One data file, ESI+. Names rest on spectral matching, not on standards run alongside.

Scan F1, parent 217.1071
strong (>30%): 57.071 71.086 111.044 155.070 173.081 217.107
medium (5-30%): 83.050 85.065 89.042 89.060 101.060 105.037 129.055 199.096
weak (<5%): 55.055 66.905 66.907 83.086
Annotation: Ion formula C10H17O5+; adduct and structure open. (p = 0.99). tR 30.1 min.
Peak assignments: 55.055 C4H7+ | 57.071 C4H9+ | 71.086 C5H11+ | 83.050 C5H7O+ | 85.065 C5H9O+ | 89.060 C4H9O2+ | 101.060 C5H9O2+ | 111.044 C6H7O2+ | 129.055 C6H9O3+ (C4H8O2 lost) | 155.070 C8H11O3+ (C2H6O2 lost) | 173.081 C8H13O4+ (C2H4O lost) | 199.096 C10H15O4+ (H2O lost) | 217.107 precursor

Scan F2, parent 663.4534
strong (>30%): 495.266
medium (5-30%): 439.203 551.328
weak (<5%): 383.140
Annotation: C42H63O4P, seen as [M+H]+. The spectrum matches Tris(2,4-di-tert-butylphenyl)phosphate, CC(C)(C)c1ccc(OP(=O)(Oc2ccc(C(C)(C)C)cc2C(C)(C)C)Oc2ccc(C(C)(C)C)cc2C(C)(C)C)c(C(C)(C)C)c1 (MSI level 2). (Organic acids and derivatives / Organic phosphoric acids and derivatives). tR 30.4 min.
Peak assignments: 439.203 C26H32O4P+ | 495.266 C30H40O4P+ | 551.328 C34H48O4P+

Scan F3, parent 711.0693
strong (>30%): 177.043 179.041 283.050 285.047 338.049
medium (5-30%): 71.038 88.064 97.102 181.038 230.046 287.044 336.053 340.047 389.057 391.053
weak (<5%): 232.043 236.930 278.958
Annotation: Not annotated. tR 30.7 min.

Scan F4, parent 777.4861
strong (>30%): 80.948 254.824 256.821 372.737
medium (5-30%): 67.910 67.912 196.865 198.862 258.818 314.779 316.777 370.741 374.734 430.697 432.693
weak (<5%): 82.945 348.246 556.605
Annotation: Unknown. tR 30.2 min.

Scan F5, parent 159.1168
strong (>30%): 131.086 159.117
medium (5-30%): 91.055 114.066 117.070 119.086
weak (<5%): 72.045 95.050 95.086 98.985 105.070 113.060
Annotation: Ion formula C12H15+; adduct and structure open. (p = 0.97). tR 30.8 min.
Peak assignments: 91.055 C7H7+ (C5H8 lost) | 95.086 C7H11+ (C5H4 lost) | 105.070 C8H9+ (C4H6 lost) | 117.070 C9H9+ (C3H6 lost) | 119.086 C9H11+ (C3H4 lost) | 131.086 C10H11+ (C2H4 lost) | 159.117 precursor

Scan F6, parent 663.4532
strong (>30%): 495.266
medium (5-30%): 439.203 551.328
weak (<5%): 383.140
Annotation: [M+H]+, C42H63O4P, CC(C)(C)c1ccc(OP(=O)(Oc2ccc(C(C)(C)C)cc2C(C)(C)C)Oc2ccc(C(C)(C)C)cc2C(C)(C)C)c(C(C)(C)C)c1, Tris(2,4-di-tert-butylphenyl)phosphate [level 2]. Class: Organic phosphoric acids and derivatives. tR 29.8 min.
Peak assignments: 439.203 C26H32O4P+ | 495.266 C30H40O4P+ | 551.328 C34H48O4P+

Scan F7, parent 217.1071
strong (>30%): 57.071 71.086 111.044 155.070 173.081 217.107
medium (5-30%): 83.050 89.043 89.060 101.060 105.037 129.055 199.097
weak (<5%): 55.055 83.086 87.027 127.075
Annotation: Ion formula C10H17O5+; adduct and structure open. (p = 0.99). tR 30.6 min.
Peak assignments: 55.055 C4H7+ | 57.071 C4H9+ | 71.086 C5H11+ | 83.050 C5H7O+ | 89.060 C4H9O2+ | 101.060 C5H9O2+ | 111.044 C6H7O2+ | 129.055 C6H9O3+ (C4H8O2 lost) | 155.070 C8H11O3+ (C2H6O2 lost) | 173.081 C8H13O4+ (C2H4O lost) | 199.097 C10H15O4+ (H2O lost) | 217.107 precursor

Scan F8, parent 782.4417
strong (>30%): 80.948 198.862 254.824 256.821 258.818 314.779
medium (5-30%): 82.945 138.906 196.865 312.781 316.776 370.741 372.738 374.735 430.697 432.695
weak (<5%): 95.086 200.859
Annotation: Unknown. tR 30.3 min.

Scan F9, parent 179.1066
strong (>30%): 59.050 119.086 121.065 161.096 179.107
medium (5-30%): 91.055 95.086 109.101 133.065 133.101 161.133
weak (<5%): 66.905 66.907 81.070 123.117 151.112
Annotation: Ion C11H15O2+, likely [M+H]+ of C11H14O2; structure open. Class: Organooxygen compounds. (p = 0.95). tR 30.7 min.
Peak assignments: 59.050 C3H7O+ | 81.070 C6H9+ (C5H6O2 lost) | 91.055 C7H7+ (C4H8O2 lost) | 95.086 C7H11+ (C4H4O2 lost) | 109.101 C8H13+ (C3H2O2 lost) | 119.086 C9H11+ (C2H4O2 lost) | 121.065 C8H9O+ (C3H6O lost) | 133.065 C9H9O+ (C2H6O lost) | 133.101 C10H13+ (CH2O2 lost) | 161.096 C11H13O+ (H2O lost) | 179.107 precursor
Chance of each structure for C11H14O2 [M+H]+: 1-[4-(2-hydroxypropan-2-yl)phenyl]ethanone, CC(=O)c1ccc(C(C)(C)O)cc1 (0.31) | 1-[3-(2-hydroxypropan-2-yl)phenyl]ethanone, CC(=O)c1cccc(C(C)(C)O)c1 (0.08) | not listed (0.61)

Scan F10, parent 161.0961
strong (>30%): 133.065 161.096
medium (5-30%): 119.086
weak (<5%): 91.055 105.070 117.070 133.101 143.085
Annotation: Ion formula C11H13O+; adduct and structure open. (p = 1.00). tR 30.3 min.
Peak assignments: 91.055 C7H7+ (C4H6O lost) | 105.070 C8H9+ (C3H4O lost) | 119.086 C9H11+ (C2H2O lost) | 133.065 C9H9O+ (C2H4 lost) | 133.101 C10H13+ (CO lost) | 143.085 C11H11+ (H2O lost) | 161.096 precursor

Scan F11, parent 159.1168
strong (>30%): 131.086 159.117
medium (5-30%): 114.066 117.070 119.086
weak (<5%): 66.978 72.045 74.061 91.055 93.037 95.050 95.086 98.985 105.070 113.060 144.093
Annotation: Ion formula C12H15+; adduct and structure open. (p = 0.97). tR 30.1 min.
Peak assignments: 91.055 C7H7+ (C5H8 lost) | 95.086 C7H11+ (C5H4 lost) | 105.070 C8H9+ (C4H6 lost) | 117.070 C9H9+ (C3H6 lost) | 119.086 C9H11+ (C3H4 lost) | 131.086 C10H11+ (C2H4 lost) | 159.117 precursor

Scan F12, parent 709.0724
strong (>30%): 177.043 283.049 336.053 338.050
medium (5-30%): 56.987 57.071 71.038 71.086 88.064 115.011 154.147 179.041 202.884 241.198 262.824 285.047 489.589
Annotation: Not annotated. tR 30.8 min.

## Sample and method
Source given for the study: Bathymodiolus antarcticus|1684310
Mass spectrometer: Q Exactive
Study design: Spatial metabolomics of deep-sea mussel gill tissue hosting intracellular symbiotic bacteria. The UPLC-MS/MS assay profiles gill filament extracts from several Bathymodiolus and related mussel species, alongside blanks.
Preparation in this study: Gill filament tissue extracts analysed by UPLC-MS/MS on a Q Exactive.
Material: gill filament
Title: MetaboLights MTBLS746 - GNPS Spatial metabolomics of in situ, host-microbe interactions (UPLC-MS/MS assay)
Tags: GNPS Metabolomics MetaboLights
